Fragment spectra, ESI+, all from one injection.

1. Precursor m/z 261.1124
strong (>30%): 172.089 [C12H12O+•]
medium (5-30%): 43.016 105.071 130.075 131.000 145.101 [C11H13+] 157.064 [C11H9O+] 158.071 [C11H10O+•] 173.096 [C12H13O+ loss of C3H4O3]
weak (<5%): 67.053 [C5H7+] 155.084 [C12H11+] 182.072
Interpretation: Ion formula C15H17O4+; adduct and structure open. (p = 1.00). Observed at 3.6 min.

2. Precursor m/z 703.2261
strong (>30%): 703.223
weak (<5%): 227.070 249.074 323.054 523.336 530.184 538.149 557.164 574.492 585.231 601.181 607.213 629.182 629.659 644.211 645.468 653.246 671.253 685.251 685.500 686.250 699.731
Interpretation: Unknown. Observed at 3.7 min.

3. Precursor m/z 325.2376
strong (>30%): 55.053 [C4H7+] 57.069 [C4H9+] 67.054 [C5H7+] 69.069 [C5H9+] 71.085 [C5H11+] 81.069 [C6H9+] 83.085 [C6H11+] 93.069 [C7H9+] 95.085 [C7H11+] 97.101 [C7H13+] 107.085 [C8H11+] 109.101 [C8H13+] 121.100 [C9H13+] 123.116 [C9H15+] 135.116 [C10H15+] 139.111 [C9H15O+] 149.132 [C11H17+] 205.195 269.210 325.237 [C19H33O4+ precursor]
medium (5-30%): 85.100 97.064 [C6H9O+] 111.080 [C7H11O+] 111.116 [C8H15+] 125.095 [C8H13O+] 137.096 163.148 [C12H19+] 223.205
Interpretation: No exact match. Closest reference: MG 16:1 ([M+H]+ 329.2686), shifted by -4.0313 (-H4). That gives C19H32O4 ([M+H]+). Suggests four fewer hydrogens (two more double bonds or rings). The scaffold is a hypothesis. Observed at 3.7 min.

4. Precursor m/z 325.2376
strong (>30%): 55.054 [C4H7+] 57.069 [C4H9+] 67.054 [C5H7+] 69.069 [C5H9+] 79.054 [C6H7+] 81.070 [C6H9+] 93.069 [C7H9+]
medium (5-30%): 41.038 43.054 55.017 57.033 [C3H5O+] 83.085 [C6H11+] 95.085 [C7H11+] 97.064 [C6H9O+] 97.101 [C7H13+] 107.085 [C8H11+] 109.101 [C8H13+] 121.101 [C9H13+]
weak (<5%): 71.087 [C5H11+] 91.053
Interpretation: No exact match. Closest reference: MG 16:1 ([M+H-H2O]+ 311.2581), shifted by +13.9793 (+O -H2). That gives C19H33O4+. Reads as CH2 oxidized to a carbonyl. The formula is firmer than the structure. Observed at 3.7 min.

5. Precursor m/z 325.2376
strong (>30%): 55.054 [C4H7+] 57.070 [C4H9+] 67.054 [C5H7+] 69.069 [C5H9+] 71.085 [C5H11+] 81.069 [C6H9+] 83.085 [C6H11+] 95.085 [C7H11+] 97.065 [C6H9O+] 97.101 [C7H13+] 109.101 [C8H13+] 121.101 [C9H13+] 123.116 [C9H15+] 135.117 [C10H15+] 149.132 [C11H17+] 205.194 223.205 269.211 325.237 [C19H33O4+ precursor]
medium (5-30%): 93.069 [C7H9+] 107.085 [C8H11+] 111.080 [C7H11O+] 111.117 [C8H15+] 125.096 [C8H13O+] 133.101 139.112 [C9H15O+] 153.127 [C10H17O+] 163.148 [C12H19+]
Interpretation: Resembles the [M+H-H2O]+ spectrum of MG 16:1 (m/z 311.2581); the precursor differs by +O -H2. Ion formula C19H33O4+. Most simply CH2 oxidized to a carbonyl, position undetermined. The formula is firmer than the structure. Observed at 3.8 min.

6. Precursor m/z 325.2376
strong (>30%): 43.054 [C3H7+] 55.054 [C4H7+] 57.069 [C4H9+] 67.053 [C5H7+] 69.069 [C5H9+] 79.054 [C6H7+] 81.069 [C6H9+] 93.069 [C7H9+] 95.085 [C7H11+]
medium (5-30%): 41.038 43.018 55.017 57.033 59.048 71.085 [C5H11+] 77.039 83.085 [C6H11+] 91.053 [C7H7+] 95.015 97.101 [C7H13+] 107.085 [C8H11+] 111.080 117.033 121.101 [C9H13+] 123.114 133.101 [C10H13+] 135.115
weak (<5%): 125.130
Interpretation: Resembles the [M+H-H2O]+ spectrum of Prostaglandin H1 (CCCCCC(O)C=CC1C2CC(OO2)C1CCCCCCC(=O)O, m/z 337.2373); the precursor differs by -C. That gives C19H33O4+. The scaffold is a hypothesis. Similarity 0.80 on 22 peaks. Observed at 3.8 min.

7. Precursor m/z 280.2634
strong (>30%): 55.053 [C4H7+] 67.054 [C5H7+] 69.069 [C5H9+]
medium (5-30%): 41.038 [C3H5+] 43.054 [C3H7+] 44.011 57.069 [C4H9+] 79.053 81.069 [C6H9+] 83.084 [C6H11+] 91.053 93.069 [C7H9+] 95.085 [C7H11+] 105.069 [C8H9+] 119.084
Interpretation: Ion formula C18H34NO+; adduct and structure open. (p = 1.00). Observed at 3.9 min.

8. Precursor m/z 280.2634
strong (>30%): 41.038 [C3H5+] 43.054 [C3H7+] 55.054 [C4H7+] 67.054 [C5H7+] 69.069 [C5H9+] 81.069 [C6H9+] 95.086 [C7H11+]
medium (5-30%): 43.019 [C2H3O+] 44.013 [CH2NO+] 57.069 [C4H9+] 65.038 [C5H5+] 72.080 [C4H10N+] 79.053 83.085 [C6H11+] 84.080 [C5H10N+] 91.053 [C7H7+] 93.069 [C7H9+] 97.101 [C7H13+] 105.069 [C8H9+] 109.065 [C7H9O+] 119.086 [C9H11+] 150.944 248.984
weak (<5%): 72.044 [C3H6NO+] 109.100 207.034
Interpretation: Ion formula C18H34NO+; adduct and structure open. (p = 1.00). Observed at 3.9 min.

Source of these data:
Organism: Thapsia garganica
Preparation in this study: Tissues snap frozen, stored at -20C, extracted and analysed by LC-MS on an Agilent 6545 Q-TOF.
Project: Thapsia Chemical Defense
Keywords: Thapsia, Chemical defense, Thapsigargin, Nortrilobolide
